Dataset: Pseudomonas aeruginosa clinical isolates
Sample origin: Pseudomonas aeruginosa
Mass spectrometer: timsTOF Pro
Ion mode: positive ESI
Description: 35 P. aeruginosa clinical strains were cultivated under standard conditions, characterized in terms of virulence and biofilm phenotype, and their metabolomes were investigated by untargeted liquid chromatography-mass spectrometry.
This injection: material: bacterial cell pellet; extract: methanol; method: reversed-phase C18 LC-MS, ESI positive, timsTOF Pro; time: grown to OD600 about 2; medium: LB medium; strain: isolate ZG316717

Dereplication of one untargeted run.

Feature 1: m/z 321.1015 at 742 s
    256.113(12)
    195.014(9)
    184.042(15) <C8H10NO2S+ loss of C6H7N3O>
    167.016(100) <C8H7O2S+ loss of C6H10N4O>
    139.049(10)
    131.061(29) <C8H7N2+ loss of C6H10N2O3S>
    121.039(21) <C6H5N2O+>
    103.056(19)
    93.044(13) <C5H5N2+>
    91.057(10) <C4H11S+>
Call: Ion C14H17N4O3S+, likely [M+H]+ of C14H16N4O3S; structure open.
Ranked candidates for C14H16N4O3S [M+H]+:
- Cc1cnc(C(=O)NCCc2ccc(S(N)(=O)=O)cc2)cn1 0.31
- other 0.69

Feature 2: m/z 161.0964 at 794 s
    161.097(100) <precursor>
    146.073(73) <C10H10O+•>
    145.064(25) <C10H9O+ loss of CH4>
    133.101(22) <C10H13+ loss of CO>
    131.051(44)
    130.065(20)
    121.065(47) <C8H9O+ loss of C3H4>
    115.054(24) <C9H7+ loss of C2H6O>
    105.070(34) <C8H9+ loss of C3H4O>
    91.054(48) <C7H7+ loss of C4H6O>
Call: Composition C11H13O+; not identified further.

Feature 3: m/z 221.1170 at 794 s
    179.106(17) <C11H15O2+ loss of C2H2O>
    161.096(100) <C11H13O+ loss of C2H4O2>
    146.073(20) <C10H10O+•>
    133.102(12)
    128.061(18) <C10H8+•>
    121.066(9) <C8H9O+ loss of C5H8O2>
    105.071(10)
    105.051(8)
    93.067(10)
    90.981(10)
Call: Composition C13H17O3+; not identified further.

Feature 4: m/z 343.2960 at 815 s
    254.261(5)
    241.235(24)
    240.232(100) <C15H30NO+ loss of C4H9NO2>
    198.092(9)
    183.177(5)
    110.073(5)
    98.985(27)
    85.102(4) <C6H13+>
    72.080(7) <C4H10N+>
    57.074(7)
Call: Composition C19H39N2O3+; not identified further. Likely class: Carboxylic acids and derivatives.

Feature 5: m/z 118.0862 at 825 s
    118.089(10)
    77.004(6)
    72.080(100) <C4H10N+ loss of CH2O2>
    71.069(10)
    55.054(25) <C4H7+ loss of CH5NO2>
Call: Composition C5H12NO2+; not identified further.

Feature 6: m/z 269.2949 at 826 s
    253.272(12)
    252.269(50) <C17H34N+ loss of NH3>
    73.085(5)
    72.080(100) <C4H10N+ loss of C13H27N>
    69.070(4) <C5H9+>
Call: Ion C17H37N2+, likely [M+H]+ of C17H36N2; structure open. Likely class: Organonitrogen compounds.

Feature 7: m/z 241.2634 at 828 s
    225.239(11)
    224.237(51) <C15H30N+ loss of NH3>
    73.084(4)
    72.080(100) <C4H10N+ loss of C11H23N>
    55.054(7) <C4H7+ loss of C11H26N2>
Call: Ion C15H33N2+, likely [M+H]+ of C15H32N2; structure open. Likely class: Organonitrogen compounds.
Ranked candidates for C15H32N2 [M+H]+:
- C=CCCCCCCCCCNCCCCN (in silico) 0.17
- other 0.83

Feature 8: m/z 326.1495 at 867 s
    326.151(10) <precursor>
    281.147(7)
    280.145(70) <C17H18N3O+ loss of CH2O2>
    213.065(21) <C12H9N2O2+ loss of C6H11NO>
    195.055(29) <C12H7N2O+ loss of C6H13NO2>
    194.074(6)
    167.060(100) <C11H7N2+ loss of C7H13NO3>
    140.050(53) <C10H6N+ loss of C8H14N2O3>
    98.984(15)
    72.081(8) <C4H10N+>
Call: Ion C18H20N3O3+, likely [M+H]+ of C18H19N3O3; structure open.
Ranked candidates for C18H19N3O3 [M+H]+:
- CC(C)CC(NC(=O)c1cc2c(cn1)[nH]c1ccccc12)C(=O)O 0.05
- CCC(C)C(NC(=O)c1cc2c(cn1)[nH]c1ccccc12)C(=O)O 0.05
- other 0.90

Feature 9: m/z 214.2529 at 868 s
    214.251(38) <precursor>
    199.082(8)
    198.078(16)
    169.076(16)
    144.080(9)
    85.101(43) <C6H13+ loss of C8H19N>
    71.085(50) <C5H11+ loss of C9H21N>
    69.069(10) <C5H9+ loss of C9H23N>
    58.073(14)
    57.070(100) <C4H9+ loss of C10H23N>
Call: Composition C14H32N+; not identified further.

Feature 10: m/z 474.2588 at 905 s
    474.260(20) <precursor>
    432.221(11)
    431.215(49) <C19H37NaO7P+ loss of C2H5N>
    312.259(29)
    311.257(64)
    164.009(100) <C2H8NNaO4P+>
    145.999(15) <C2H6NNaO3P+>
    120.967(68)
    69.068(17)
    55.054(26) <C4H7+>
Call: Ion C21H42NNaO7P+, likely [M+Na]+ of C21H42NO7P; structure open.

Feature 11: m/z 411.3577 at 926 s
    411.360(18) <precursor>
    169.130(8)
    147.113(39) <C6H15N2O2+>
    130.086(54) <C6H12NO2+>
    129.103(46) <C6H13N2O+>
    95.084(12)
    84.081(100) <C5H10N+>
    81.068(16)
    71.049(8) <C4H7O+>
    67.054(10) <C5H7+>
Call: Ion C24H47N2O3+, likely [M+H]+ of C24H46N2O3; structure open. Likely class: Carboxylic acids and derivatives.

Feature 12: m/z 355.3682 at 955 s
    355.367(100) <precursor>
    338.339(3)
    296.332(10) <C20H42N+ loss of C2H5NO>
    243.291(4)
    114.092(64) <C6H12NO+>
    72.080(31) <C4H10N+>
    72.044(13) <C3H6NO+>
    61.009(5)
    60.045(6)
    55.054(8)
Call: Level 3: C22H46N2O | [M+H]+ | CCCCCCCCCCCCCCCCNCCCCNC(C)=O or isomer Branching and double-bond position are not determined by this spectrum.

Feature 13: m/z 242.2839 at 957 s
    242.284(60) <precursor>
    99.117(6) <C7H15+ loss of C9H21N>
    85.101(55) <C6H13+ loss of C10H23N>
    72.088(5)
    71.085(78) <C5H11+ loss of C11H25N>
    57.069(100) <C4H9+ loss of C12H27N>
Call: Composition C16H36N+; not identified further. Likely class: Organonitrogen compounds.

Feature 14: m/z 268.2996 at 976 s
    268.301(89) <precursor>
    111.117(16) <C8H15+ loss of C10H23N>
    97.101(71) <C7H13+ loss of C11H25N>
    85.101(14) <C6H13+ loss of C12H25N>
    84.088(4)
    83.085(93) <C6H11+ loss of C12H27N>
    71.085(18) <C5H11+ loss of C13H27N>
    69.069(100) <C5H9+ loss of C13H29N>
    57.070(21) <C4H9+>
    55.054(39) <C4H7+>
Call: Composition C18H38N+; not identified further.

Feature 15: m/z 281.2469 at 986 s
    151.113(27)
    109.101(44) <C8H13+ loss of C10H20O2>
    97.102(71) <C7H13+ loss of C11H20O2>
    95.086(87) <C7H11+ loss of C11H22O2>
    93.070(48) <C7H9+ loss of C11H24O2>
    92.059(29)
    83.085(100) <C6H11+ loss of C12H22O2>
    81.070(61) <C6H9+>
    69.069(74) <C5H9+>
    55.054(79) <C4H7+>
Call: Composition C18H33O2+; not identified further.

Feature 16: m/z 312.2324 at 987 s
    312.234(100) <precursor>
    296.329(13)
    186.091(8) <C12H12NO+ loss of C9H18>
    184.074(14)
    172.075(47) <C11H10NO+ loss of C10H20>
    160.072(11)
    159.068(74) <C10H9NO+•>
    145.052(15) <C9H7NO+•>
    130.065(19) <C9H8N+ loss of C12H22O>
    72.081(18) <C4H10N+>
Call: Ion C21H30NO+, likely [M+H]+ of C21H29NO; structure open. Likely class: Quinolines and derivatives.
Ranked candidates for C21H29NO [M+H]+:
- 2-(3'-(2'-hexylcyclopropyl)propyl)-4-hydroxyquinoline, CCCCCCC1CC1CCCc1cc(=O)c2ccccc2[nH]1 0.20
- other 0.80

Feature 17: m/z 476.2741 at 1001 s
    476.276(6) <precursor>
    435.237(5)
    434.236(20)
    433.232(100) <C19H39NaO7P+ loss of C2H5N>
    415.222(8) <C19H37NaO6P+ loss of C2H7NO>
    353.265(5) <C19H38NaO4+ loss of C2H6NO3P>
    313.274(8) <C19H37O3+ loss of C2H7NNaO4P>
    195.003(5) <C3H9NaO6P+>
    145.997(8)
    120.966(12)
Call: Tentative: LPE 16:0 (C21H44NO7P, [M+Na]+). Compound class: lysophosphatidylethanolamine.

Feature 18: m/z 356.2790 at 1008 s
    220.935(12)
    121.102(15) <C9H13+>
    121.069(13)
    120.065(100) <C4H10NO3+>
    107.087(11)
    102.055(40) <C4H8NO2+>
    84.043(19)
    61.009(12)
    56.048(18)
    55.054(21) <C4H7+>
Call: Composition C20H38NO4+; not identified further. Likely class: Carboxylic acids and derivatives.

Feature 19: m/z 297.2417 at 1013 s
    135.116(31) <C10H15+ loss of C8H18O3>
    125.097(100) <C8H13O+ loss of C10H20O2>
    109.101(65) <C8H13+ loss of C10H20O3>
    95.085(84) <C7H11+>
    81.069(86) <C6H9+>
    74.095(41)
    69.070(40) <C5H9+>
    67.054(32) <C5H7+>
    55.054(34) <C4H7+>
    55.016(46)
Call: Composition C18H33O3+; not identified further.

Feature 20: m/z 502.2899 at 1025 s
    502.291(17) <precursor>
    460.250(19)
    459.248(100) <C21H41NaO7P+ loss of C2H5N>
    441.237(12) <C21H39NaO6P+ loss of C2H7NO>
    339.288(6)
    195.003(6) <C3H9NaO6P+>
    164.008(6) <C2H8NNaO4P+>
    145.998(6) <C2H6NNaO3P+>
    120.967(5)
    69.069(4) <C5H9+>
Call: Composition C23H46NNaO7P+; not identified further. Likely class: Glycerophospholipids.

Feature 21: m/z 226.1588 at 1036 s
    226.159(100) <precursor>
    181.136(12)
    153.025(10)
    149.120(13) <C10H15N+•>
    134.096(73) <C9H12N+ loss of C7H8>
    119.071(19)
    117.070(12) <C9H9+ loss of C7H11N>
    106.064(21)
    90.977(17)
    57.070(13) <C4H9+ loss of C12H11N>
Call: Composition C16H20N+; not identified further.

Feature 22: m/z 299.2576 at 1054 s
    127.112(12) <C8H15O+ loss of C10H20O2>
    109.102(18) <C8H13+ loss of C10H22O3>
    95.086(13) <C7H11+>
    83.085(13) <C6H11+>
    81.069(9)
    74.096(21)
    69.069(33) <C5H9+>
    67.054(30) <C5H7+>
    57.070(100) <C4H9+>
    55.054(18) <C4H7+>
Call: Composition C18H35O3+; not identified further.

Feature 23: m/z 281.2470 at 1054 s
    127.113(33)
    109.101(45) <C8H13+ loss of C10H20O2>
    97.101(17) <C7H13+ loss of C11H20O2>
    95.085(37) <C7H11+ loss of C11H22O2>
    83.085(22) <C6H11+ loss of C12H22O2>
    81.070(34) <C6H9+>
    69.070(65) <C5H9+>
    67.054(31) <C5H7+>
    57.069(100) <C4H9+>
    53.038(11) <C4H5+>
Call: Composition C18H33O2+; not identified further. Likely class: Fatty Acyls.
Ranked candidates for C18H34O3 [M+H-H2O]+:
- 11-Oxooctadecanoic acid, CCCCCCCC(=O)CCCCCCCCCC(=O)O 0.37
- other 0.63

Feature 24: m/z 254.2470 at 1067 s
    167.143(21) <C11H19O+ loss of C5H13N>
    128.107(26) <C7H14NO+ loss of C9H18>
    111.118(20) <C8H15+ loss of C8H17NO>
    100.077(23)
    97.100(58) <C7H13+ loss of C9H19NO>
    95.087(20)
    83.086(100) <C6H11+ loss of C10H21NO>
    69.069(51) <C5H9+ loss of C11H23NO>
    57.070(29) <C4H9+ loss of C12H23NO>
    55.054(67) <C4H7+ loss of C12H25NO>
Call: Composition C16H32NO+; not identified further.

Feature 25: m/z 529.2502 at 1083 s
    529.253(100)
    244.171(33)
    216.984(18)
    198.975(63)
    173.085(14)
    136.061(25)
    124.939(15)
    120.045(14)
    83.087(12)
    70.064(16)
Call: Unknown.

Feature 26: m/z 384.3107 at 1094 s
    255.122(11)
    136.931(10)
    121.101(28) <C9H13+>
    121.067(16)
    120.066(100) <C4H10NO3+>
    102.055(30) <C4H8NO2+>
    95.087(11)
    74.060(64) <C3H8NO+>
    67.054(13) <C5H7+>
    55.053(47) <C4H7+>
Call: Composition C22H42NO4+; not identified further. Likely class: Carboxylic acids and derivatives.

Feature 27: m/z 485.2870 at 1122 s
    314.277(15)
    313.274(100) <C19H37O3+ loss of C3H9O6P>
    173.022(9)
    155.011(28) <C3H8O5P+>
    98.984(28) <H4O4P+>
    95.085(8) <C7H11+>
    83.085(9) <C6H11+>
    71.085(9) <C5H11+>
    57.069(20) <C4H9+>
    57.033(8) <C3H5O+>
Call: Lipid LPG 16:0 (C22H45O9P, [M+H]+); chains and positions are not fixed.

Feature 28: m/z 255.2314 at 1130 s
    135.117(50) <C10H15+ loss of C6H16O2>
    97.101(74) <C7H13+ loss of C9H18O2>
    97.065(39) <C6H9O+ loss of C10H22O>
    95.086(64) <C7H11+ loss of C9H20O2>
    83.085(100) <C6H11+ loss of C10H20O2>
    81.070(42) <C6H9+ loss of C10H22O2>
    71.085(61) <C5H11+ loss of C11H20O2>
    69.069(82) <C5H9+ loss of C11H22O2>
    57.069(88) <C4H9+ loss of C12H22O2>
    55.054(61) <C4H7+>
Call: Composition C16H31O2+; not identified further. Likely class: Fatty Acyls.

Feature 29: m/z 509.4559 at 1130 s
    237.222(100) <C16H29O+>
    219.211(52) <C16H27+>
    135.117(23) <C10H15+>
    95.086(26) <C7H11+>
    85.101(28) <C6H13+>
    83.085(39) <C6H11+>
    81.069(24) <C6H9+>
    71.085(24) <C5H11+>
    69.069(52) <C5H9+>
    55.054(33) <C4H7+>
Call: Composition C32H61O4+; not identified further. Likely class: Fatty Acyls.

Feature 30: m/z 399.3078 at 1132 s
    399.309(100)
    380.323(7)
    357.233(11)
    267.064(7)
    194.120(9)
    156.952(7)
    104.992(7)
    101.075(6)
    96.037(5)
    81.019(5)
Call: Unassigned.

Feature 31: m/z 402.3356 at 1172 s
    402.332(7)
    138.091(21) <C8H12NO+>
    121.101(5) <C9H13+>
    121.065(100) <C8H9O+>
    105.045(5)
    103.055(13) <C8H7+>
    97.100(6)
    78.046(5)
Call: Ion C26H44NO2+, likely [M+H]+ of C26H43NO2; structure open. Likely class: Phenols.

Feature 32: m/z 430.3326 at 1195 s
    226.950(13)
    167.093(8)
    166.087(80) <C9H12NO2+>
    158.965(32)
    149.060(7) <C9H9O2+>
    120.081(100) <C8H10N+>
    107.049(8) <C7H7O+>
    103.055(9) <C8H7+>
    90.978(19)
    69.069(6) <C5H9+>
Call: Ion C27H44NO3+, likely [M+H]+ of C27H43NO3; structure open.

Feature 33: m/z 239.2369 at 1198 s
    109.101(19) <C8H13+ loss of C8H18O>
    95.085(32) <C7H11+ loss of C9H20O>
    85.101(23) <C6H13+ loss of C10H18O>
    83.085(7) <C6H11+ loss of C10H20O>
    81.069(13) <C6H9+ loss of C10H22O>
    71.085(28)
    67.054(15) <C5H7+ loss of C11H24O>
    57.069(100) <C4H9+ loss of C12H22O>
    55.054(27) <C4H7+ loss of C12H24O>
    53.037(7)
Call: Composition C16H31O+; not identified further. Likely class: Fatty Acyls.

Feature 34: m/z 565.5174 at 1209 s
    265.252(100) <C18H33O+>
    167.142(43) <C11H19O+>
    149.132(56) <C11H17+>
    97.102(39) <C7H13+>
    85.101(58) <C6H13+>
    83.085(57) <C6H11+>
    81.069(66) <C6H9+>
    69.069(90) <C5H9+>
    57.070(42) <C4H9+>
    55.054(74) <C4H7+>
Call: Composition C36H69O4+; not identified further. Likely class: Fatty Acyls.

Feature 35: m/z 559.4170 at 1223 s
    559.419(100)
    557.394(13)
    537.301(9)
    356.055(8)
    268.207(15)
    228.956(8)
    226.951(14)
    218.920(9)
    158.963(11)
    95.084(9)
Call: No confident match or formula.

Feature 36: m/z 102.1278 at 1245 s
    102.128(100) <precursor>
    75.099(6)
    74.095(45) <C4H12N+ loss of C2H4>
    73.087(3)
    72.081(6) <C4H10N+ loss of C2H6>
    60.062(3)
    59.059(33)
    58.064(18) <C3H8N+ loss of C3H8>
    57.070(5) <C4H9+ loss of C2H7N>
Call: Ion C6H16N+, likely [M+H]+ of C6H15N; structure open. Likely class: Organonitrogen compounds.
Ranked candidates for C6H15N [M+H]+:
- Triethylamine, CCN(CC)CC 0.35
- N,N-dimethylbutylamine, CCCCN(C)C 0.04
- hexylamine, CCCCCCN 0.03
- other 0.58

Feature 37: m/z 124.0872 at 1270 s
    124.087(100) <precursor>
    109.052(12)
    107.068(6)
    91.052(7)
    84.045(11)
    83.061(15) <C4H7N2+ loss of C2H3N>
    80.049(32) <C5H6N+ loss of CH4N2>
    78.032(10)
    70.064(8) <C4H8N+ loss of C2H2N2>
Call: Composition C6H10N3+; not identified further.

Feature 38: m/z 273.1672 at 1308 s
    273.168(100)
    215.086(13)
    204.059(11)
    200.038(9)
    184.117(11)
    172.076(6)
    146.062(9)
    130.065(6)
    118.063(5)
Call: No annotation.

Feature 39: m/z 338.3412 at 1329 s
    149.132(46) <C11H17+ loss of C11H27NO>
    114.092(41) <C6H12NO+>
    109.101(40) <C8H13+>
    97.101(92) <C7H13+>
    95.086(58) <C7H11+>
    85.102(43) <C6H13+>
    83.084(80)
    69.069(79)
    57.069(46)
    55.053(100) <C4H7+>
Call: Ion C22H44NO+, likely [M+H]+ of C22H43NO; structure open. Likely class: Fatty Acyls.
